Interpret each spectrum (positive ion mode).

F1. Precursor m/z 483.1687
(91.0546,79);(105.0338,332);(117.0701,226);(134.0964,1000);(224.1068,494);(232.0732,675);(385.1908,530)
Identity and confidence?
C25H28N2O6P+; most likely C25H27N2O6P as [M+H]+. No structure assigned. Likely class: Carboxylic acids and derivatives. It comes off at 6.1 min.
Fragment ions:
385.1908: C25H25N2O2+ (H3PO4 lost)
232.0732: C9H15NO4P+
224.1068: C15H14NO+
134.0964: C9H12N+
117.0701: C9H9+
105.0338: C7H5O+
91.0546: C7H7+
Chance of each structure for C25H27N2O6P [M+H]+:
O=C(NC(Cc1ccccc1)C(=O)NC(COP(=O)(O)O)Cc1ccccc1)c1ccccc1 (in silico) 23%
other 77%

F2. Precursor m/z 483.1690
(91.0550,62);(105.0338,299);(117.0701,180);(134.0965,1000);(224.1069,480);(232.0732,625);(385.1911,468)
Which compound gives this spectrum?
C25H28N2O6P+; most likely C25H27N2O6P as [M+H]+. No structure assigned. Likely class: Carboxylic acids and derivatives. It comes off at 6.1 min.
Fragment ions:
385.1911: C25H25N2O2+ (H3PO4 lost)
232.0732: C9H15NO4P+
224.1069: C15H14NO+
134.0965: C9H12N+
117.0701: C9H9+
105.0338: C7H5O+
91.0550: C7H7+
Chance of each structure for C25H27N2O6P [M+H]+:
O=C(NC(Cc1ccccc1)C(=O)NC(COP(=O)(O)O)Cc1ccccc1)c1ccccc1 (in silico) 23%
other 77%

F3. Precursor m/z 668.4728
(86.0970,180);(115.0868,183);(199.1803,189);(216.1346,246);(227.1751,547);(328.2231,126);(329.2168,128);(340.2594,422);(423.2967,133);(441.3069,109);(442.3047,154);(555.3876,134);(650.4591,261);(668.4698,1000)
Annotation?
C33H62N7O7+; most likely C33H61N7O7 as [M+H]+. No structure assigned. Likely class: Carboxylic acids and derivatives. It comes off at 6.1 min.
Fragment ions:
668.4698: precursor
650.4591: C33H60N7O6+ (H2O lost)
555.3876: C27H51N6O6+
441.3069: C22H41N4O5+
423.2967: C22H39N4O4+
340.2594: C18H34N3O3+
329.2168: C13H27N7O3+•
227.1751: C12H23N2O2+
216.1346: C9H18N3O3+
199.1803: C11H23N2O+
115.0868: C5H11N2O+
86.0970: C5H12N+

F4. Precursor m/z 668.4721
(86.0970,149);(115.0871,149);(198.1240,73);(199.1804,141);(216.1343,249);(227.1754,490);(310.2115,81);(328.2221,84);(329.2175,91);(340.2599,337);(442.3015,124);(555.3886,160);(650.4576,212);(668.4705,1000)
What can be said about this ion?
C33H62N7O7+; most likely C33H61N7O7 as [M+H]+. No structure assigned. It comes off at 6.1 min.
Fragment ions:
668.4705: precursor
650.4576: C33H60N7O6+ (H2O lost)
442.3015: C21H40N5O5+
340.2599: C18H34N3O3+
227.1754: C12H23N2O2+
216.1343: C9H18N3O3+
199.1804: C11H23N2O+
198.1240: C9H16N3O2+
115.0871: C5H11N2O+
86.0970: C5H12N+

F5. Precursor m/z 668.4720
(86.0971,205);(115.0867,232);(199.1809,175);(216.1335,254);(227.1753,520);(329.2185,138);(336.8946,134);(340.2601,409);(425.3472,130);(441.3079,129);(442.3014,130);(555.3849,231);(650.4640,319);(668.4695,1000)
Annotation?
C33H62N7O7+; most likely C33H61N7O7 as [M+H]+. No structure assigned. Likely class: Carboxylic acids and derivatives. It comes off at 6.1 min.
Fragment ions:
668.4695: precursor
650.4640: C33H60N7O6+ (H2O lost)
555.3849: C27H51N6O6+
442.3014: C21H40N5O5+
441.3079: C22H41N4O5+
340.2601: C18H34N3O3+
329.2185: C15H29N4O4+
227.1753: C12H23N2O2+
199.1809: C11H23N2O+
115.0867: C5H11N2O+
86.0971: C5H12N+

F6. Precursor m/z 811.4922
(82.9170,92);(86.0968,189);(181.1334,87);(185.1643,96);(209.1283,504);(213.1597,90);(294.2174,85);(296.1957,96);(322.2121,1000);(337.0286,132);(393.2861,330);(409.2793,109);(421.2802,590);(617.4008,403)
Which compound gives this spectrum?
Not annotated. It comes off at 6.7 min.

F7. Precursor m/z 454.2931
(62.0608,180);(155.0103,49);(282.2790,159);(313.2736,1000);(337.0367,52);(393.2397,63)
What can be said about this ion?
lysophosphatidylethanolamine; LPE 16:0; C21H44NO7P; [M+H]+. It comes off at 6.8 min.
Fragment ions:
393.2397: C19H38O6P+ (C2H7NO lost)
313.2736: C19H37O3+
282.2790: C18H36NO+
155.0103: C3H8O5P+
62.0608: C2H8NO+

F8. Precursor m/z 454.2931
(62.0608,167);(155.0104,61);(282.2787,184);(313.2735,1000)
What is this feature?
Fragments are those of a lysophosphatidylethanolamine. Mass fits LPE 16:0, C21H44NO7P, as [M+H]+. The spectrum gives chain length, not branching or attachment site. It comes off at 6.8 min.
Fragment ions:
313.2735: C19H37O3+
282.2787: C18H36NO+
155.0104: C3H8O5P+
62.0608: C2H8NO+

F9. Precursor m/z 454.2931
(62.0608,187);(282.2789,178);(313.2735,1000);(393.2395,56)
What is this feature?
Lipid: LPE 16:0 (C21H44NO7P, [M+H]+). It comes off at 6.8 min.
Fragment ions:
393.2395: C19H38O6P+ (C2H7NO lost)
313.2735: C19H37O3+
282.2789: C18H36NO+
62.0608: C2H8NO+

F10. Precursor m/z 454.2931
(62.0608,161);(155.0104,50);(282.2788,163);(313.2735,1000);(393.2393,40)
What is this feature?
Lipid: LPE 16:0 (C21H44NO7P, [M+H]+). It comes off at 6.9 min.
Fragment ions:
393.2393: C19H38O6P+ (C2H7NO lost)
313.2735: C19H37O3+
282.2788: C18H36NO+
155.0104: C3H8O5P+
62.0608: C2H8NO+

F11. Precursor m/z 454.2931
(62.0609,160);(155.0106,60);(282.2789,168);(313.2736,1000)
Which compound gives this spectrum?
Lipid: LPE 16:0 (C21H44NO7P, [M+H]+). It comes off at 6.9 min.
Fragment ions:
313.2736: C19H37O3+
282.2789: C18H36NO+
155.0106: C3H8O5P+
62.0609: C2H8NO+

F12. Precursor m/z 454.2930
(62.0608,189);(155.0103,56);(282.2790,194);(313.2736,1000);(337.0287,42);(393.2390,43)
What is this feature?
lysophosphatidylethanolamine; LPE 16:0; C21H44NO7P; [M+H]+. It comes off at 6.9 min.
Fragment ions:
393.2390: C19H38O6P+ (C2H7NO lost)
313.2736: C19H37O3+
282.2790: C18H36NO+
155.0103: C3H8O5P+
62.0608: C2H8NO+

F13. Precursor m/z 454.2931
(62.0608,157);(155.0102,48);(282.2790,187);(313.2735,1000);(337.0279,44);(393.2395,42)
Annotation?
LPE 16:0, C21H44NO7P, [M+H]+; lysophosphatidylethanolamine by its class-specific fragments. It comes off at 6.9 min.
Fragment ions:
393.2395: C19H38O6P+ (C2H7NO lost)
313.2735: C19H37O3+
282.2790: C18H36NO+
155.0102: C3H8O5P+
62.0608: C2H8NO+

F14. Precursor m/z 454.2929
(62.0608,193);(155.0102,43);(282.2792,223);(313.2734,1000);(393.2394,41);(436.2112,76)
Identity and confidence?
Fragments are those of a lysophosphatidylethanolamine. Mass fits LPE 16:0, C21H44NO7P, as [M+H]+. It comes off at 6.9 min.
Fragment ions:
393.2394: C19H38O6P+ (C2H7NO lost)
313.2734: C19H37O3+
282.2792: C18H36NO+
155.0102: C3H8O5P+
62.0608: C2H8NO+

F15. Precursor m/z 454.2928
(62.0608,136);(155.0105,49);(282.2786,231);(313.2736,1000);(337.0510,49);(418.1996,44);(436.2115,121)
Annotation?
Lipid: LPE 16:0 (C21H44NO7P, [M+H]+). It comes off at 6.9 min.
Fragment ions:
313.2736: C19H37O3+
282.2786: C18H36NO+
155.0105: C3H8O5P+
62.0608: C2H8NO+

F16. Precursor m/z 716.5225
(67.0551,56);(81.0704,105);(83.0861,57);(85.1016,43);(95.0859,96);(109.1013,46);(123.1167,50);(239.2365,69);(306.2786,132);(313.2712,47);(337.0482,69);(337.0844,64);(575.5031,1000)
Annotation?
[M+H]+ of PE 34:2, C39H74NO8P (rule-based lipid annotation). It comes off at 7.0 min.
Fragment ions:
575.5031: C37H67O4+
306.2786: C20H36NO+
239.2365: C16H31O+
123.1167: C9H15+
109.1013: C8H13+
95.0859: C7H11+
85.1016: C6H13+
83.0861: C6H11+
81.0704: C6H9+
67.0551: C5H7+

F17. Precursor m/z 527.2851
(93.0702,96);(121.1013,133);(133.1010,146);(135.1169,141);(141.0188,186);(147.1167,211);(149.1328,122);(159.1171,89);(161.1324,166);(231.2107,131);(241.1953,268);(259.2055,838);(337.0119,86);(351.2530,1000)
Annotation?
Ion formula C27H43O10+; adduct and structure open. It comes off at 7.0 min.
Fragment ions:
351.2530: C21H35O4+
259.2055: C18H27O+
241.1953: C18H25+
231.2107: C17H27+
161.1324: C12H17+
159.1171: C12H15+
149.1328: C11H17+
147.1167: C11H15+
141.0188: C6H5O4+
135.1169: C10H15+
133.1010: C10H13+
121.1013: C9H13+
93.0702: C7H9+

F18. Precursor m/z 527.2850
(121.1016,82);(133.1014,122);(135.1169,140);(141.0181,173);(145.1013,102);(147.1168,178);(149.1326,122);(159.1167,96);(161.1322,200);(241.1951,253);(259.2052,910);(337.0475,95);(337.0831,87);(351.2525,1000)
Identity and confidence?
Ion formula C27H43O10+; adduct and structure open. It comes off at 7.0 min.
Fragment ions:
351.2525: C21H35O4+
259.2052: C18H27O+
241.1951: C18H25+
161.1322: C12H17+
159.1167: C12H15+
149.1326: C11H17+
147.1168: C11H15+
145.1013: C11H13+
141.0181: C6H5O4+
135.1169: C10H15+
133.1014: C10H13+
121.1016: C9H13+

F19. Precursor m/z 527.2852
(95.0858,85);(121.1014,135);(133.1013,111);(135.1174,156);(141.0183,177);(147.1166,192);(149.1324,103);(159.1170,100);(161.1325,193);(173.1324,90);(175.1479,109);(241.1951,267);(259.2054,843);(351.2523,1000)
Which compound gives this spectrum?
Ion formula C27H43O10+; adduct and structure open. It comes off at 7.0 min.
Fragment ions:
351.2523: C21H35O4+
259.2054: C18H27O+
241.1951: C18H25+
175.1479: C13H19+
173.1324: C13H17+
161.1325: C12H17+
159.1170: C12H15+
149.1324: C11H17+
147.1166: C11H15+
141.0183: C6H5O4+
135.1174: C10H15+
133.1013: C10H13+
121.1014: C9H13+
95.0858: C7H11+

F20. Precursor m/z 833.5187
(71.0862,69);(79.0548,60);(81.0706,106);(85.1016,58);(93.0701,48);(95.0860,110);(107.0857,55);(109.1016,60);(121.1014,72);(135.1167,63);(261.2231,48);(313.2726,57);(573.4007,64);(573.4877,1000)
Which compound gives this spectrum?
C43H78O13P+; most likely C43H77O13P as [M+H]+. No structure assigned. Likely class: Glycerophospholipids. It comes off at 7.0 min.
Fragment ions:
573.4877: C37H65O4+
573.4007: C31H57O9+
313.2726: C19H37O3+
135.1167: C10H15+
121.1014: C9H13+
109.1016: C8H13+
107.0857: C8H11+
95.0860: C7H11+
93.0701: C7H9+
85.1016: C6H13+
81.0706: C6H9+
79.0548: C6H7+
71.0862: C5H11+

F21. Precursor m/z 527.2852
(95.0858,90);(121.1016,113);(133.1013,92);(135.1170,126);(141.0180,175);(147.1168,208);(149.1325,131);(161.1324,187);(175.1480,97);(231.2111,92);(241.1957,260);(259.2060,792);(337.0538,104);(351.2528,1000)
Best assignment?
Ion formula C27H43O10+; adduct and structure open. It comes off at 7.0 min.
Fragment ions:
351.2528: C21H35O4+
259.2060: C18H27O+
241.1957: C18H25+
231.2111: C17H27+
175.1480: C13H19+
161.1324: C12H17+
149.1325: C11H17+
147.1168: C11H15+
141.0180: C6H5O4+
135.1170: C10H15+
133.1013: C10H13+
121.1016: C9H13+
95.0858: C7H11+

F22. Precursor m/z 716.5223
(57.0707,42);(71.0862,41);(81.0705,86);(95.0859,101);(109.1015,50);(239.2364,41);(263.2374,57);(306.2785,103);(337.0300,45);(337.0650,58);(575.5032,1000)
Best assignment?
phosphatidylethanolamine; PE 34:2; C39H74NO8P; [M+H]+. It comes off at 7.1 min.
Fragment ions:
575.5032: C37H67O4+
306.2785: C20H36NO+
263.2374: C18H31O+
239.2364: C16H31O+
109.1015: C8H13+
95.0859: C7H11+
81.0705: C6H9+
71.0862: C5H11+
57.0707: C4H9+

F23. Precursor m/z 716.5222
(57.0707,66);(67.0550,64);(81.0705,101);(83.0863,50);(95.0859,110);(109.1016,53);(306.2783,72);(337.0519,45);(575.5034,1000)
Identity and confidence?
[M+H]+ of PE 34:2, C39H74NO8P (rule-based lipid annotation). It comes off at 7.1 min.
Fragment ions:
575.5034: C37H67O4+
306.2783: C20H36NO+
109.1016: C8H13+
95.0859: C7H11+
83.0863: C6H11+
81.0705: C6H9+
67.0550: C5H7+
57.0707: C4H9+

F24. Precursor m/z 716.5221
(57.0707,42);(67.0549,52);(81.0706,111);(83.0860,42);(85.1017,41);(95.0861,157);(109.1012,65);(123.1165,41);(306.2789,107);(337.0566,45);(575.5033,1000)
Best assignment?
PE 34:2, C39H74NO8P, [M+H]+; phosphatidylethanolamine by its class-specific fragments. It comes off at 7.1 min.
Fragment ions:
575.5033: C37H67O4+
306.2789: C20H36NO+
123.1165: C9H15+
109.1012: C8H13+
95.0861: C7H11+
85.1017: C6H13+
83.0860: C6H11+
81.0706: C6H9+
67.0549: C5H7+
57.0707: C4H9+

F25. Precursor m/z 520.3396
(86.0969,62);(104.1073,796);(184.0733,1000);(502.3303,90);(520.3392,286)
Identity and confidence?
Lipid: LPC 18:2 (C26H50NO7P, [M+H]+). It comes off at 7.1 min.
Fragment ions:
520.3392: precursor
502.3303: C26H49NO6P+ (H2O lost)
184.0733: C5H15NO4P+
104.1073: C5H14NO+
86.0969: C5H12N+

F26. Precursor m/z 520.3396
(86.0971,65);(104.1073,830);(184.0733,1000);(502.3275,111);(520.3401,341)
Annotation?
Level 3: LPC 18:2 | C26H50NO7P | [M+H]+. It comes off at 7.1 min.
Fragment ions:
520.3401: precursor
502.3275: C26H49NO6P+ (H2O lost)
184.0733: C5H15NO4P+
104.1073: C5H14NO+
86.0971: C5H12N+

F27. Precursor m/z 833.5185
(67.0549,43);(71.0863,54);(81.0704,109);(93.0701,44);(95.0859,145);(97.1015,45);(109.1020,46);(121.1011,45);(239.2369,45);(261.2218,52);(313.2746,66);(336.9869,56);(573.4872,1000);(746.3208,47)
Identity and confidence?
C43H78O13P+; most likely C43H77O13P as [M+H]+. No structure assigned. Likely class: Glycerophospholipids. It comes off at 7.1 min.
Fragment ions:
573.4872: C37H65O4+
313.2746: C19H37O3+
261.2218: C18H29O+
239.2369: C16H31O+
121.1011: C9H13+
109.1020: C8H13+
97.1015: C7H13+
95.0859: C7H11+
93.0701: C7H9+
81.0704: C6H9+
71.0863: C5H11+
67.0549: C5H7+

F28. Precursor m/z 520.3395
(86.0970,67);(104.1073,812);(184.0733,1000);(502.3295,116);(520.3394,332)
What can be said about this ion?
Fragments are those of a lysophosphatidylcholine. Mass fits LPC 18:2, C26H50NO7P, as [M+H]+. It comes off at 7.1 min.
Fragment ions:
520.3394: precursor
502.3295: C26H49NO6P+ (H2O lost)
184.0733: C5H15NO4P+
104.1073: C5H14NO+
86.0970: C5H12N+

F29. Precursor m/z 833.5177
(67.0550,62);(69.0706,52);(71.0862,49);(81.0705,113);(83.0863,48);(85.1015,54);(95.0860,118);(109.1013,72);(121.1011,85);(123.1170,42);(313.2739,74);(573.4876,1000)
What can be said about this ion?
C43H78O13P+; most likely C43H77O13P as [M+H]+. No structure assigned. Likely class: Glycerophospholipids. It comes off at 7.2 min.
Fragment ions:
573.4876: C37H65O4+
313.2739: C19H37O3+
123.1170: C9H15+
121.1011: C9H13+
109.1013: C8H13+
95.0860: C7H11+
85.1015: C6H13+
83.0863: C6H11+
81.0705: C6H9+
71.0862: C5H11+
69.0706: C5H9+
67.0550: C5H7+

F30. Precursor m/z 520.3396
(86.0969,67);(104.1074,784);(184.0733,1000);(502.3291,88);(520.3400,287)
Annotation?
LPC 18:2, C26H50NO7P, [M+H]+; lysophosphatidylcholine by its class-specific fragments. It comes off at 7.2 min.
Fragment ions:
520.3400: precursor
502.3291: C26H49NO6P+ (H2O lost)
184.0733: C5H15NO4P+
104.1074: C5H14NO+
86.0969: C5H12N+

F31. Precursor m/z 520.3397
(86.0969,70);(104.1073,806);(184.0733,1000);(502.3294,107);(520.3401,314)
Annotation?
Lipid: LPC 18:2 (C26H50NO7P, [M+H]+). It comes off at 7.2 min.
Fragment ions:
520.3401: precursor
502.3294: C26H49NO6P+ (H2O lost)
184.0733: C5H15NO4P+
104.1073: C5H14NO+
86.0969: C5H12N+

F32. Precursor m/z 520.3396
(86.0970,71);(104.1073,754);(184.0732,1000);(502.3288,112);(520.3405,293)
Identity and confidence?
Lipid: LPC 18:2 (C26H50NO7P, [M+H]+). It comes off at 7.2 min.
Fragment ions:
520.3405: precursor
502.3288: C26H49NO6P+ (H2O lost)
184.0732: C5H15NO4P+
104.1073: C5H14NO+
86.0970: C5H12N+

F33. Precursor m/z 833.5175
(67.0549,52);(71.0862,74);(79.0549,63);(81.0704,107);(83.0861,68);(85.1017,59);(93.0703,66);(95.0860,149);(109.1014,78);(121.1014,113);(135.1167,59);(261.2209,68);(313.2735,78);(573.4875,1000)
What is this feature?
C43H78O13P+; most likely C43H77O13P as [M+H]+. No structure assigned. It comes off at 7.2 min.
Fragment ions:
573.4875: C37H65O4+
313.2735: C19H37O3+
261.2209: C18H29O+
135.1167: C10H15+
121.1014: C9H13+
109.1014: C8H13+
95.0860: C7H11+
93.0703: C7H9+
85.1017: C6H13+
83.0861: C6H11+
81.0704: C6H9+
79.0549: C6H7+
71.0862: C5H11+
67.0549: C5H7+

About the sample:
Sample origin: Indigofera tinctoria
Instrument: Orbitrap Fusion
Study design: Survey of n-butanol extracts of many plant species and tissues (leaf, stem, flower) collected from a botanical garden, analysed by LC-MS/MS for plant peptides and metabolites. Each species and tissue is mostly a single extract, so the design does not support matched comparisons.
Setting: botanical garden, adult live plants
Data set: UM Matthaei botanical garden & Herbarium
